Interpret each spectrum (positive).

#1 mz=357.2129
LARGE, above 50% of base peak: 86.096 [C5H12N+] 129.102 [C6H13N2O+] 357.213 [C16H29N4O5+ (precursor)] | MEDIUM, 10-50%: 84.081 [C5H10N+] 131.118 [C6H15N2O+] 147.076 [C5H11N2O3+] 222.124 [C11H16N3O2+] 225.123 [C11H17N2O3+] 240.134 [C11H18N3O3+] 242.150 [C11H20N3O3+] 244.129 [C10H18N3O4+] 258.145 [C11H20N3O4+] | SMALL, below 10%: 84.044 90.976 99.860 109.929 116.071 [C5H10NO2+] 129.066 139.086 [C7H11N2O+] 141.102 158.191 169.097 [C8H13N2O2+] 183.149 [C10H19N2O+] 187.107 [C8H15N2O3+] 195.112 208.097 [C11H14NO3+] 211.144 [C11H19N2O2+] 214.153 223.108 [C11H15N2O3+] 226.119 [C10H16N3O3+] 227.103 [C10H15N2O4+] 246.180 249.030 316.977 339.203 [C16H27N4O4+]
Interpretation: Ion C16H29N4O5+, likely [M+H]+ of C16H28N4O5; structure open. Class: Carboxylic acids and derivatives. Elutes at 0.7 min.

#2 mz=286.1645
LARGE, above 50% of base peak: 83.049 [C5H7O+] 286.165 [C14H24NO5+ (precursor)] | MEDIUM, 10-50%: 81.034 [C5H5O+] 85.028 [C4H5O2+] 116.070 [C5H10NO2+] 227.091 [C11H15O5+] | SMALL, below 10%: 79.054 [C6H7+] 81.070 [C6H9+] 84.081 86.096 [C5H12N+] 89.023 97.065 107.049 [C7H7O+] 125.060 [C7H9O2+] 141.102 143.070 [C7H11O3+] 143.118 144.102 [C7H14NO2+] 145.049 [C6H9O4+] 169.097 171.112 173.044 [C7H9O5+] 173.092 197.129 232.118 [C10H18NO5+]
Interpretation: CAR 7:2;O, C14H23NO5, [M+H]+; acylcarnitine by its class-specific fragments. Elutes at 0.8 min.

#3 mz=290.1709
LARGE, above 50% of base peak: 86.096 [C5H12N+] 131.081 [C5H11N2O2+] 159.076 [C6H11N2O3+] | MEDIUM, 10-50%: 86.060 [C4H8NO+] 113.071 [C5H9N2O+] 132.102 [C6H14NO2+] 173.128 [C8H17N2O2+] 219.134 [C9H19N2O4+] | SMALL, below 10%: 83.061 84.044 85.028 [C4H5O2+] 87.055 [C3H7N2O+] 96.044 115.087 129.054 141.066 143.118 [C7H15N2O+] 147.092 157.134 158.118 171.112 174.038 177.087 183.112 187.144 189.124 192.910 201.123 [C9H17N2O3+] 203.139 [C9H19N2O3+] 215.139 248.900 254.150 266.909 272.160 [C12H22N3O4+]
Interpretation: Ion C12H24N3O5+, likely [M+H]+ of C12H23N3O5; structure open. Class: Carboxylic acids and derivatives. Elutes at 0.8 min.
Candidates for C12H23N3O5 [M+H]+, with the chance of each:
- Gly-Thr-Leu, CC(C)CC(NC(=O)C(NC(=O)CN)C(C)O)C(=O)O 0.12
- Ser-Ala-Leu, CC(C)CC(NC(=O)C(C)NC(=O)C(N)CO)C(=O)O 0.03
- other 0.85

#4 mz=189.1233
LARGE, above 50% of base peak: 86.096 [C5H12N+] 132.102 [C6H14NO2+] | MEDIUM, 10-50%: 143.118 [C7H15N2O+] | SMALL, below 10%: 171.113 189.123 [C8H17N2O3+ (precursor)]
Interpretation: Ion C8H17N2O3+, likely [M+H]+ of C8H16N2O3; structure open. Class: Carboxylic acids and derivatives. Elutes at 0.8 min.
Candidates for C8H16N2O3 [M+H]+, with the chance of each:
- Gly-Ile, CCC(C)C(NC(=O)CN)C(=O)O 0.16
- Gly-Leu, CC(C)CC(NC(=O)CN)C(=O)O 0.12
- other 0.72

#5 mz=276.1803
LARGE, above 50% of base peak: 85.028 [C4H5O2+] 276.180 [C13H26NO5+ (precursor)] | MEDIUM, 10-50%: 86.096 [C5H12N+] 132.102 [C6H14NO2+] 145.049 [C6H9O4+] 145.061 189.123 | SMALL, below 10%: 89.071 115.021 115.075 117.066 143.118 144.102 [C7H14NO2+] 159.027 199.096 204.123 232.109
Interpretation: Lipid: CAR 6:0;O (C13H25NO5, [M+H]+). Elutes at 0.8 min.

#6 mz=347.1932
LARGE, above 50% of base peak: 86.097 [C5H12N+] 216.098 [C8H14N3O4+] | MEDIUM, 10-50%: 84.045 [C4H6NO+] 87.055 [C3H7N2O+] 105.066 [C3H9N2O2+] 129.066 [C5H9N2O2+] 132.102 [C6H14NO2+] 143.081 [C6H11N2O2+] 143.118 [C7H15N2O+] 145.061 [C5H9N2O3+] 170.093 [C7H12N3O2+] 171.076 [C7H11N2O3+] 173.129 [C8H17N2O2+] 177.087 [C6H13N2O4+] 181.061 [C8H9N2O3+] 185.165 [C10H21N2O+] 186.168 188.103 [C7H14N3O3+] 197.128 [C10H17N2O2+] 198.087 [C8H12N3O3+] 199.071 [C8H11N2O4+] 201.123 [C9H17N2O3+] 215.138 [C10H19N2O3+] 243.134 [C11H19N2O4+] 284.160 [C13H22N3O4+] 329.182 [C14H25N4O5+] 330.165 [C14H24N3O6+] | SMALL, below 10%: 87.100 118.086 [C5H12NO2+] 126.055 [C6H8NO2+] 153.066 [C7H9N2O2+] 159.076 [C6H11N2O3+] 189.123 [C8H17N2O3+] 203.139 [C9H19N2O3+] 214.163 216.078 [C11H10N3O2+]
Interpretation: Ion C14H27N4O6+, likely [M+H]+ of C14H26N4O6; structure open. Elutes at 0.8 min.

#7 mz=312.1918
LARGE, above 50% of base peak: 169.133 [C9H17N2O+] 197.128 [C10H17N2O2+] | MEDIUM, 10-50%: 116.071 [C5H10NO2+] 199.069 312.191 [C15H26N3O4+ (precursor)] | SMALL, below 10%: 100.076 128.071 180.088 195.113 213.123 [C10H17N2O3+] 215.139 [C10H19N2O3+] 268.127
Interpretation: Ion C15H26N3O4+, likely [M+H]+ of C15H25N3O4; structure open. Class: Carboxylic acids and derivatives. Elutes at 0.8 min.
Candidates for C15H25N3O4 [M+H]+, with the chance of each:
- Pro-Val-Pro, CC(C)C(NC(=O)C1CCCN1)C(=O)N1CCCC1C(=O)O 0.48
- Val-pro-pro, CC(C)C(N)C(=O)N1CCCC1C(=O)N1CCCC1C(=O)O 0.11
- other 0.41

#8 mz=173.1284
LARGE, above 50% of base peak: 86.096 [C5H12N+] 127.123 [C7H15N2+] 150.014 173.128 [C8H17N2O2+ (precursor)] | MEDIUM, 10-50%: 85.028 [C4H5O2+] 122.019 128.070 [C6H10NO2+] 132.102 [C6H14NO2+] | SMALL, below 10%: 83.871 87.044 97.008 98.060 99.003 104.009 113.071 [C5H9N2O+] 113.963 130.086 [C6H12NO2+] 131.951 132.003 149.940 155.119
Interpretation: Composition C8H17N2O2+; not identified further. Class: Carboxylic acids and derivatives. Elutes at 0.8 min.

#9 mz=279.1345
LARGE, above 50% of base peak: 116.071 [C5H10NO2+ from *N1CCCC1C(=O)O] 136.076 [C8H10NO+ tyrosine immonium] | MEDIUM, 10-50%: 215.139 279.134 [C14H19N2O4+ (precursor)] | SMALL, below 10%: 91.054 [C7H7+ benzyl/tropylium] 113.107 114.055 [C5H8NO2+ from *N1CCCC1C(=O)O] 119.049 [C8H7O+] 121.065 [C8H9O+] 141.102 147.044 [C9H7O2+] 169.134 187.107 197.128 233.132 234.113 [C13H16NO3+] 261.126 262.107 [C14H16NO4+]
Interpretation: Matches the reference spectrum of tyrosyl-proline. Formula C14H18N2O4, ion [M+H]+, structure NC(Cc1ccc(O)cc1)C(=O)N1CCCC1C(=O)O. Compound class: Organic acids and derivatives > Carboxylic acids and derivatives. Elutes at 0.8 min.

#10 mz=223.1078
LARGE, above 50% of base peak: 120.081 [C8H10N+ phenylalanine immonium] | MEDIUM, 10-50%: 166.086 [C9H12NO2+ from *NC(Cc1ccccc1)C(=O)O] 177.102 [C10H13N2O+] | SMALL, below 10%: 103.054 [C8H7+] 131.049 [C9H7O+] 149.059 [C9H9O2+ from *C(Cc1ccccc1)C(=O)O] 205.097 [C11H13N2O2+] 223.108 [C11H15N2O3+ (precursor)]
Interpretation: [M+H]+, C11H14N2O3, NCC(=O)NC(Cc1ccccc1)C(=O)O, Glycyl-L-phenylalanine [level 2]. (Organic acids and derivatives > Carboxylic acids and derivatives). Elutes at 0.8 min.

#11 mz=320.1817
LARGE, above 50% of base peak: 116.071 [C5H10NO2+] 143.081 [C6H11N2O2+] 161.092 [C6H13N2O3+] 189.087 [C7H13N2O4+] | MEDIUM, 10-50%: 86.096 [C5H12N+] 98.060 [C5H8NO+] 132.102 [C6H14NO2+] 171.076 [C7H11N2O3+] 197.128 [C10H17N2O2+] 233.149 [C10H21N2O4+] 302.172 [C13H24N3O5+] | SMALL, below 10%: 84.044 115.086 128.026 140.052 141.138 143.107 146.060 158.117 169.133 173.128 [C8H17N2O2+] 176.065 187.144 [C9H19N2O2+] 208.892 215.139 [C10H19N2O3+] 219.134 [C9H19N2O4+] 243.134 [C11H19N2O4+] 272.160 284.162 297.076 302.142
Interpretation: Ion C13H26N3O6+, likely [M+H]+ of C13H25N3O6; structure open. Class: Carboxylic acids and derivatives. Elutes at 0.8 min.

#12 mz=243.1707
LARGE, above 50% of base peak: 197.165 [C11H21N2O+] 243.170 [C12H23N2O3+ (precursor)] | MEDIUM, 10-50%: 88.039 [C3H6NO2+] 100.076 [C5H10NO+] 127.050 [C5H7N2O2+] 144.102 [C7H14NO2+] | SMALL, below 10%: 84.045 84.081 [C5H10N+] 86.096 98.096 [C6H12N+] 99.044 100.112 112.075 116.107 117.054 [C5H9O3+] 132.101 197.128
Interpretation: Ion C12H23N2O3+, likely [M+H]+ of C12H22N2O3; structure open. Class: Carboxylic acids and derivatives. Elutes at 0.8 min.

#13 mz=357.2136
LARGE, above 50% of base peak: 86.096 [C5H12N+] | MEDIUM, 10-50%: 129.102 [C6H13N2O+] 131.118 [C6H15N2O+] 225.123 [C11H17N2O3+] 242.150 [C11H20N3O3+] 244.129 [C10H18N3O4+] 357.214 [C16H29N4O5+ (precursor)] | SMALL, below 10%: 84.044 84.081 [C5H10N+] 90.976 97.065 116.070 [C5H10NO2+] 117.871 133.060 139.087 141.102 147.076 [C5H11N2O3+] 166.086 169.097 171.113 181.098 183.149 [C10H19N2O+] 197.128 208.095 220.935 222.123 [C11H16N3O2+] 226.119 [C10H16N3O3+] 227.103 [C10H15N2O4+] 229.033 240.133 [C11H18N3O3+] 258.145 [C11H20N3O4+] 306.140 339.202
Interpretation: Composition C16H29N4O5+; not identified further. Another ion of the same compound would help confirm this. Elutes at 0.8 min.

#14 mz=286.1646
LARGE, above 50% of base peak: 286.165 [C14H24NO5+ (precursor)] | MEDIUM, 10-50%: 81.034 [C5H5O+] 83.049 [C5H7O+] 85.028 [C4H5O2+] 116.071 [C5H10NO2+] 227.091 [C11H15O5+] | SMALL, below 10%: 79.054 [C6H7+] 81.070 [C6H9+] 86.096 [C5H12N+] 89.023 97.065 107.049 [C7H7O+] 125.060 [C7H9O2+] 127.087 141.102 143.070 [C7H11O3+] 143.118 144.102 [C7H14NO2+] 145.050 [C6H9O4+] 169.097 171.112 173.044 173.092 232.118 [C10H18NO5+]
Interpretation: Fragments are those of a acylcarnitine. Mass fits CAR 7:2;O, C14H23NO5, as [M+H]+. Elutes at 0.9 min.

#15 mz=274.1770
LARGE, above 50% of base peak: 86.096 [C5H12N+] 115.086 [C5H11N2O+] 132.102 [C6H14NO2+] 143.081 [C6H11N2O2+] | MEDIUM, 10-50%: 118.086 [C5H12NO2+] 129.102 [C6H13N2O+] 157.097 [C7H13N2O2+] 157.133 [C8H17N2O+] 175.107 [C7H15N2O3+] 203.139 [C9H19N2O3+] | SMALL, below 10%: 84.081 84.960 85.028 [C4H5O2+] 88.040 98.096 113.060 116.107 125.141 131.069 140.069 144.102 [C7H14NO2+] 156.094 158.928 161.092 185.114 185.128 [C9H17N2O2+] 186.923 204.933 215.052 215.091 229.154 232.928 238.095 250.939 256.106 257.149
Interpretation: Ion C12H24N3O4+, likely [M+H]+ of C12H23N3O4; structure open. Elutes at 0.9 min.
Candidates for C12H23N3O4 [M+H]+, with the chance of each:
- Ala-Ala-Leu, CC(C)CC(NC(=O)C(C)NC(=O)C(C)N)C(=O)O 0.19
- Ala-Ala-Ile, CCC(C)C(NC(=O)C(C)NC(=O)C(C)N)C(=O)O 0.14
- other 0.67

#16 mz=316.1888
LARGE, above 50% of base peak: 116.071 [C5H10NO2+] 173.128 [C8H17N2O2+] | MEDIUM, 10-50%: 86.097 [C5H12N+] 155.081 [C7H11N2O2+] 171.113 [C8H15N2O2+] 201.123 [C9H17N2O3+] 203.102 [C8H15N2O4+] | SMALL, below 10%: 85.028 [C4H5O2+] 101.071 [C4H9N2O+] 112.050 112.112 127.075 127.087 128.107 129.102 137.071 141.077 144.102 145.050 151.048 152.031 153.102 155.117 157.097 159.028 169.058 181.097 183.149 185.092 197.129 199.108 [C9H15N2O3+] 219.134 257.150 275.134 280.142 298.149
Interpretation: Ion C14H26N3O5+, likely [M+H]+ of C14H25N3O5; structure open. Class: Carboxylic acids and derivatives. Elutes at 0.9 min.
Candidates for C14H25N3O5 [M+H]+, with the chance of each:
- Thr-Val-Pro, CC(C)C(NC(=O)C(N)C(C)O)C(=O)N1CCCC1C(=O)O 0.29
- Val-Thr-Pro, CC(C)C(N)C(=O)NC(C(=O)N1CCCC1C(=O)O)C(C)O 0.05
- Leu-Ser-Pro, CC(C)CC(N)C(=O)NC(CO)C(=O)N1CCCC1C(=O)O 0.04
- Ser-Leu-Pro, CC(C)CC(NC(=O)C(N)CO)C(=O)N1CCCC1C(=O)O 0.04
- other 0.58

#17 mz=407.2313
LARGE, above 50% of base peak: 213.123 [C10H17N2O3+] 407.229 [C20H31N4O5+ (precursor)] | MEDIUM, 10-50%: 98.060 [C5H8NO+] 116.071 [C5H10NO2+] 126.055 [C6H8NO2+] 195.113 [C10H15N2O2+] 310.176 [C15H24N3O4+] | SMALL, below 10%: 86.096 151.123 167.117 [C9H15N2O+] 173.129 219.134 276.101 290.123 389.189
Interpretation: Ion C20H31N4O5+, likely [M+H]+ of C20H30N4O5; structure open. Elutes at 0.9 min.
Candidates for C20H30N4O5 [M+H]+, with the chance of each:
- O=C(O)C1CCCN1C(=O)C1CCCN1C(=O)C1CCCN1C(=O)C1CCCN1 (in silico) 0.22
- O=C(OC(=O)C1CCCN1C(=O)C1CCCN1)C1CCCN1C(=O)C1CCCN1 0.04
- other 0.74

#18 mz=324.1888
LARGE, above 50% of base peak: 324.189 [C14H27N3NaO4+ (precursor)] | MEDIUM, 10-50%: 112.037 [C3H7NNaO2+] 253.152 [C11H22N2NaO3+] 306.088 | SMALL, below 10%: 85.028 [C4H5O2+] 86.096 [C5H12N+] 98.060 [C5H8NO+] 120.081 [C8H10N+] 138.052 148.074 150.053 [C6H9NNaO2+] 152.070 [C8H10NO2+] 161.107 [C10H13N2+] 164.068 [C7H11NNaO2+] 176.119 [C10H14N3+] 179.117 [C10H15N2O+] 181.133 [C10H17N2O+] 211.105 [C8H16N2NaO3+] 225.084 [C8H14N2NaO4+] 227.099 [C8H16N2NaO4+] 235.142 [C11H20N2NaO2+] 265.127 278.187
Interpretation: Ion C14H27N3NaO4+, likely [M+Na]+ of C14H27N3O4; structure open. Another ion of the same compound would help confirm this. Elutes at 0.9 min.

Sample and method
Organism or sample type: Tunicata
MS platform: Q Exactive
Preparation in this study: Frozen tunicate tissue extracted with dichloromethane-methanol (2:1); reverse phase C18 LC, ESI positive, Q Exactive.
Strain: Didemnum sp - Orange
Material: tunicate tissue
Extract: dichloromethane-methanol (2:1)
Method: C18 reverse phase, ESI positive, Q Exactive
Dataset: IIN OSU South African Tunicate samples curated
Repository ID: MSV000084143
